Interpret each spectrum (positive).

{"Spectrum": 1, "PrecursorMz": 217.1070, "Charge": "1+", "mass": [110.0717, 111.0437, 133.1038, 155.0701, 158.0117, 161.1348, 173.0807, 199.0962, 206.8125, 217.1071], "int": [2, 9, 1, 34, 2, 1, 23, 4, 2, 100], "assignment": ["", "C6H7O2+", "", "C8H11O3+ (C2H6O2 lost)", "", "", "C8H13O4+ (C2H4O lost)", "C10H15O4+ (H2O lost)", "", "C10H17O5+ precursor"]}
Call: Level 4: C10H16O5 | [M+H]+. RT 0.3 min.

{"Spectrum": 2, "PrecursorMz": 217.1071, "Charge": "1+", "mass": [92.0811, 99.0469, 100.1057, 111.0438, 119.8324, 126.0255, 155.0702, 173.0808, 177.9369, 188.1700, 199.0960, 217.1071], "int": [2, 2, 2, 16, 2, 2, 61, 32, 2, 2, 6, 100], "assignment": ["", "", "", "C6H7O2+", "", "", "C8H11O3+ (C2H6O2 lost)", "C8H13O4+ (C2H4O lost)", "", "", "C10H15O4+ (H2O lost)", "C10H17O5+ precursor"]}
Call: Ion C10H17O5+; neutral C10H16O5, RDBE 3; structure open. RT 1.2 min.

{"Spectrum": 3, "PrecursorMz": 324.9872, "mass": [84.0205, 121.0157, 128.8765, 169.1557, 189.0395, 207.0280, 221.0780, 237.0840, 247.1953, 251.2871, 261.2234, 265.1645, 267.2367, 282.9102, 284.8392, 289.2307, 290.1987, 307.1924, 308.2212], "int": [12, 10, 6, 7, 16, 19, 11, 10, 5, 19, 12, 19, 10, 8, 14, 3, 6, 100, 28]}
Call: Unknown. RT 2.0 min.

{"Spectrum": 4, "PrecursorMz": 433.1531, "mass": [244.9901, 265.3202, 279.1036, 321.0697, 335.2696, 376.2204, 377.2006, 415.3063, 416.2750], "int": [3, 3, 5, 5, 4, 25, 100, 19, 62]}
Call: Unassigned. RT 3.2 min.

{"Spectrum": 5, "PrecursorMz": 251.1273, "Charge": "1+", "mass": [95.0492, 123.0804, 149.0597, 153.0699, 167.1066, 205.1221, 233.0367, 233.1171, 251.1273], "int": [2, 5, 41, 7, 2, 70, 5, 100, 5], "assignment": ["", "C8H11O+", "C9H9O2+", "C12H9+ (C2H10O4 lost)", "", "C13H17O2+ (CH2O2 lost)", "", "C14H17O3+ (H2O lost)", "C14H19O4+ precursor"]}
Call: Likely formula C14H18O4 ([M+H]+, ion C14H19O4+). Class: Organooxygen compounds. Estimated probability 0.98. RT 3.2 min.
Ranked candidates for C14H18O4 [M+H]+: 5-(4-ethoxyphenyl)-3-methyl-5-oxopentanoic acid, CCOc1ccc(C(=O)CC(C)CC(=O)O)cc1 22% | 6-(4-ethoxyphenyl)-6-oxohexanoic acid, CCOc1ccc(C(=O)CCCCC(=O)O)cc1 17% | something else 61%

{"Spectrum": 6, "PrecursorMz": 335.1057, "Charge": "1+", "mass": [91.0537, 114.0366, 128.0528, 159.0920, 160.0425, 174.0578, 176.0704, 189.0693, 203.0814, 204.0330, 217.0639, 220.0425, 289.0999, 303.1421, 317.0956, 335.1056], "int": [1, 1, 1, 1, 16, 1, 12, 3, 1, 1, 7, 1, 3, 1, 1, 100], "assignment": ["C7H7+ benzyl/tropylium", "C5H8NS+", "C6H10NS+", "", "C6H10NO2S+", "C7H12NO2S+", "C10H10NO2+", "", "C11H11N2O2+", "", "C8H13N2O3S+", "C11H10NO2S+", "C15H17N2O2S+ (CH2O2 lost)", "", "C16H17N2O3S+ (H2O lost)", "C16H19N2O4S+ precursor"]}
Call: C16H18N2O4S, seen as [M+H]+. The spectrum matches Penicillin G, CC1(C)SC2C(N=C(O)Cc3ccccc3)C(=O)N2C1C(=O)O (MSI level 2). RT 3.7 min.

{"Spectrum": 7, "PrecursorMz": 205.0970, "Charge": "1+", "mass": [132.0807, 144.0807, 146.0599, 149.0591, 159.0915, 159.1170, 163.1116, 177.0910, 188.0705], "int": [2, 4, 19, 2, 5, 2, 4, 2, 100], "assignment": ["C9H10N+ (C2H3NO2 lost)", "C10H10N+ (CH3NO2 lost)", "C9H8NO+ (C2H5NO lost)", "", "C10H11N2+ (CH2O2 lost)", "", "", "", "C11H10NO2+ (NH3 lost)"]}
Call: [M+H]+, C11H12N2O2, NC(Cc1c[nH]c2ccccc12)C(=O)O, Tryptophan [level 2] The isomer O=C(O)CNCc1c[nH]c2ccccc12 fits about as well. RT 4.0 min.

{"Spectrum": 8, "PrecursorMz": 251.1272, "Charge": "1+", "mass": [123.0805, 125.0596, 129.0539, 149.0596, 150.0548, 167.1069, 193.0835, 205.1221, 233.1172, 233.1501, 241.9886, 251.1251], "int": [6, 2, 2, 43, 3, 4, 7, 66, 100, 2, 3, 37], "assignment": ["C8H11O+", "", "", "C9H9O2+", "", "", "", "C13H17O2+ (CH2O2 lost)", "C14H17O3+ (H2O lost)", "", "", "C14H19O4+ precursor"]}
Call: Likely formula C14H18O4 ([M+H]+, ion C14H19O4+). Estimated probability 0.99. RT 4.4 min.

{"Spectrum": 9, "PrecursorMz": 211.1326, "Charge": "1+", "mass": [94.0648, 95.0853, 97.0647, 107.0852, 109.0647, 109.1010, 111.0802, 113.0593, 115.0754, 119.0601, 119.0852, 121.1012, 123.0803, 123.1166, 125.0967, 133.1010, 135.0798, 137.0959, 147.1167, 148.1196, 149.1320, 151.1116, 153.0907, 157.1009, 165.0890, 165.1271, 169.1212, 175.1116, 193.1222, 194.1273, 195.0913, 211.1319], "int": [12, 3, 3, 7, 4, 6, 2, 5, 4, 21, 8, 4, 12, 9, 3, 4, 3, 8, 22, 4, 3, 100, 7, 3, 3, 13, 2, 13, 25, 2, 10, 43], "assignment": ["", "", "", "C8H11+", "", "C8H13+", "", "C6H9O2+ (C6H10O lost)", "C6H11O2+ (C6H8O lost)", "", "C9H11+ (C3H8O3 lost)", "C9H13+ (C3H6O3 lost)", "C8H11O+ (C4H8O2 lost)", "C9H15+ (C3H4O3 lost)", "", "", "", "C9H13O+ (C3H6O2 lost)", "C11H15+ (CH2O2 + H2O lost)", "", "", "C10H15O+ (C2H4O2 lost)", "C9H13O2+ (C3H6O lost)", "", "", "C11H17O+ (CH2O2 lost)", "", "C12H15O+ (2 H2O lost)", "C12H17O2+ (H2O lost)", "", "", "C12H19O3+ precursor"]}
Call: The ion is C12H19O3+. Estimated probability 1.00. RT 4.4 min.

{"Spectrum": 10, "PrecursorMz": 200.1641, "Charge": "1+", "mass": [91.0540, 95.0851, 97.1013, 105.0698, 107.0851, 109.1008, 119.0845, 121.1011, 123.1167, 133.1008, 137.1323, 147.1167, 151.1120, 155.1045, 155.1431, 158.1558, 163.1022, 165.1273, 168.1380, 172.0878, 182.1538, 183.1379, 200.1643], "int": [5, 14, 2, 4, 5, 2, 2, 6, 6, 6, 30, 36, 5, 2, 8, 2, 2, 22, 4, 2, 14, 82, 100], "assignment": ["C7H7+", "C7H11+", "", "C8H9+ (C3H13NO2 lost)", "C8H11+ (C3H11NO2 lost)", "", "", "C9H13+ (C2H9NO2 lost)", "C9H15+ (C2H7NO2 lost)", "C10H13+ (CH9NO2 lost)", "C10H17+ (CH5NO2 lost)", "C11H15+ (2 H2O + NH3 lost)", "C10H15O+ (CH7NO lost)", "", "C10H19O+ (CH3NO lost)", "", "", "C11H17O+ (H2O + NH3 lost)", "C10H18NO+ (CH4O lost)", "", "C11H20NO+ (H2O lost)", "C11H19O2+ (NH3 lost)", "C11H22NO2+ precursor"]}
Call: The ion is C11H22NO2+. Estimated probability 0.97. RT 4.4 min.

{"Spectrum": 11, "PrecursorMz": 233.1168, "Charge": "1+", "mass": [111.0436, 121.0282, 135.0803, 146.0597, 149.0596, 159.0808, 159.1170, 161.0962, 170.9967, 173.0966, 173.1326, 175.0756, 175.1119, 177.0908, 187.1115, 191.1066, 191.1440, 203.1062, 205.1221, 215.1066, 215.1422, 216.1379, 233.1169], "int": [7, 4, 5, 11, 75, 3, 3, 2, 2, 3, 3, 4, 3, 4, 6, 8, 3, 3, 100, 5, 4, 7, 81], "assignment": ["C6H7O2+", "", "C9H11O+ (C5H6O2 lost)", "", "C9H9O2+ (C5H8O lost)", "", "", "", "", "", "", "", "", "", "C13H15O+ (CH2O2 lost)", "C12H15O2+ (C2H2O lost)", "", "", "C13H17O2+ (CO lost)", "C14H15O2+ (H2O lost)", "", "", "C14H17O3+ precursor"]}
Call: The ion is C14H17O3+. Estimated probability 1.00. RT 4.6 min.

{"Spectrum": 12, "PrecursorMz": 296.2577, "Charge": "1+", "mass": [243.1801, 261.1698, 278.2477, 279.2323], "int": [4, 11, 21, 100], "assignment": ["", "", "C18H32NO+ (H2O lost)", "C18H31O2+ (NH3 lost)"]}
Call: The ion is C18H34NO2+. Estimated probability 0.99. RT 5.1 min.

{"Spectrum": 13, "PrecursorMz": 294.2420, "Charge": "1+", "mass": [95.0854, 107.0850, 121.1009, 125.0961, 133.1011, 135.1168, 137.0959, 139.1116, 147.1168, 149.1326, 151.1117, 153.0906, 153.1275, 161.1325, 165.1274, 170.1175, 175.1481, 179.1429, 184.1327, 193.1590, 196.1696, 221.1534, 231.2099, 241.1950, 249.2216, 259.2057, 276.2322, 277.1814, 277.2162, 294.2419], "int": [2, 3, 5, 4, 3, 5, 2, 6, 3, 3, 4, 2, 3, 4, 4, 7, 3, 5, 4, 2, 3, 2, 3, 5, 4, 13, 3, 4, 100, 48], "assignment": ["", "", "C9H13+", "C8H13O+", "", "C10H15+", "", "C9H15O+", "", "", "", "", "", "C12H17+", "C11H17O+", "C9H16NO2+", "", "C12H19O+", "", "", "", "", "", "C18H25+ (2 H2O + NH3 lost)", "C17H29O+ (CH3NO lost)", "C18H27O+ (H2O + NH3 lost)", "", "", "C18H29O2+ (NH3 lost)", "C18H32NO2+ precursor"]}
Call: The ion is C18H32NO2+. Estimated probability 1.00. RT 5.4 min.

{"Spectrum": 14, "PrecursorMz": 249.1117, "Charge": "1+", "mass": [99.0437, 121.0283, 135.0802, 149.0596, 161.0956, 175.0753, 175.1115, 189.0908, 203.1066, 205.0858, 221.1172, 231.1016, 249.1120], "int": [6, 5, 2, 100, 3, 19, 9, 18, 20, 3, 18, 11, 39], "assignment": ["C5H7O2+", "C7H5O2+", "", "C9H9O2+", "", "C11H11O2+ (C3H6O2 lost)", "C12H15O+ (C2H2O3 lost)", "C12H13O2+ (C2H4O2 lost)", "C13H15O2+ (CH2O2 lost)", "", "C13H17O3+ (CO lost)", "C14H15O3+ (H2O lost)", "C14H17O4+ precursor"]}
Call: The ion is C14H17O4+. Estimated probability 1.00. RT 5.4 min.

{"Spectrum": 15, "PrecursorMz": 279.1582, "Charge": "1+", "mass": [93.0692, 95.0851, 107.0854, 109.0641, 109.1010, 111.0805, 113.0957, 121.1010, 123.0803, 123.1167, 125.0954, 133.1012, 135.0803, 135.1167, 137.0956, 137.1326, 145.1020, 147.1168, 149.0231, 149.0596, 149.0961, 149.1326, 159.0803, 159.1171, 161.1319, 163.1117, 163.1481, 179.1432, 201.0466, 221.1152, 221.1527, 244.2151, 261.2200, 262.1786, 262.2241, 279.1561], "int": [9, 51, 18, 12, 40, 12, 15, 35, 20, 30, 11, 18, 10, 26, 12, 11, 10, 15, 28, 73, 10, 16, 17, 11, 14, 19, 13, 9, 23, 37, 10, 23, 26, 14, 44, 100], "assignment": ["C7H9+", "C7H11+", "C8H11+", "C7H9O+", "C8H13+", "C7H11O+", "C7H13O+", "C9H13+", "C8H11O+", "C9H15+", "C8H13O+", "C10H13+", "C9H11O+", "C10H15+", "C9H13O+", "C10H17+", "C11H13+", "C11H15+", "C8H5O3+", "C9H9O2+", "C10H13O+", "C11H17+", "C11H11O+", "C12H15+", "C12H17+", "C11H15O+", "C12H19+", "C12H19O+", "", "", "C14H21O2+ (C2H2O2 lost)", "", "", "", "", "C16H23O4+ precursor"]}
Call: The ion is C16H23O4+. Estimated probability 0.97. RT 5.5 min.

{"Spectrum": 16, "PrecursorMz": 228.1954, "Charge": "1+", "mass": [95.0852, 97.0645, 97.1008, 107.0853, 109.1010, 111.0804, 111.1162, 119.0855, 121.1009, 123.0801, 123.1170, 125.0955, 129.0909, 133.1010, 135.1169, 137.0960, 141.0913, 147.1163, 149.1325, 151.1116, 151.1479, 155.1053, 165.1632, 175.1479, 193.1586, 210.1852, 211.1692, 228.1956], "int": [28, 4, 15, 5, 33, 4, 4, 10, 4, 3, 7, 4, 3, 12, 6, 7, 3, 8, 6, 3, 12, 4, 6, 87, 59, 45, 56, 100], "assignment": ["C7H11+", "C6H9O+", "C7H13+", "C8H11+", "C8H13+", "C7H11O+", "C8H15+", "C9H11+", "C9H13+", "", "C9H15+", "C8H13O+", "", "C10H13+ (C3H13NO2 lost)", "C10H15+ (C3H11NO2 lost)", "", "", "C11H15+ (C2H11NO2 lost)", "C11H17+ (C2H9NO2 lost)", "", "C11H19+ (C2H7NO2 lost)", "", "C12H21+ (CH5NO2 lost)", "C13H19+ (2 H2O + NH3 lost)", "C13H21O+ (H2O + NH3 lost)", "C13H24NO+ (H2O lost)", "C13H23O2+ (NH3 lost)", "C13H26NO2+ precursor"]}
Call: The ion is C13H26NO2+. Estimated probability 1.00. RT 5.5 min.

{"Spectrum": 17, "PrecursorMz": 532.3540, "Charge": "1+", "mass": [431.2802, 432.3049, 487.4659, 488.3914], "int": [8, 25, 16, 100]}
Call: No confident match or formula. RT 5.5 min.

{"Spectrum": 18, "PrecursorMz": 214.1798, "Charge": "1+", "mass": [93.0696, 95.0852, 97.0645, 97.1008, 99.0802, 105.0443, 105.0695, 109.1010, 111.1165, 116.0710, 119.0855, 121.1010, 133.1013, 135.1164, 137.1320, 141.0004, 147.1168, 151.1480, 158.0269, 161.1323, 169.1585, 179.1429, 187.0754, 196.1696, 197.1535, 214.1800], "int": [6, 72, 4, 6, 3, 2, 4, 26, 4, 2, 7, 27, 8, 6, 4, 21, 2, 61, 11, 44, 18, 12, 2, 14, 100, 36], "assignment": ["C7H9+", "C7H11+", "C6H9O+", "C7H13+", "", "", "C8H9+", "C8H13+", "", "", "C9H11+ (C3H13NO2 lost)", "C9H13+ (C3H11NO2 lost)", "C10H13+ (C2H11NO2 lost)", "C10H15+ (C2H9NO2 lost)", "", "", "", "C11H19+ (CH5NO2 lost)", "", "C12H17+ (2 H2O + NH3 lost)", "C11H21O+ (CH3NO lost)", "C12H19O+ (H2O + NH3 lost)", "", "C12H22NO+ (H2O lost)", "C12H21O2+ (NH3 lost)", "C12H24NO2+ precursor"]}
Call: The ion is C12H24NO2+. Estimated probability 0.99. RT 5.6 min.

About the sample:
Species: Homo sapiens
MS platform: LTQ Orbitrap Velos
Study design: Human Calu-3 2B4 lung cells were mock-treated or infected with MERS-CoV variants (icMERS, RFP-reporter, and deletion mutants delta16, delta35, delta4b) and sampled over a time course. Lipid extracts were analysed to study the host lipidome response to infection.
Sample: treatment: mock infection; method: lipidomics, positive mode; time: 3 hours; material: Calu-3 2B4 cells
Study: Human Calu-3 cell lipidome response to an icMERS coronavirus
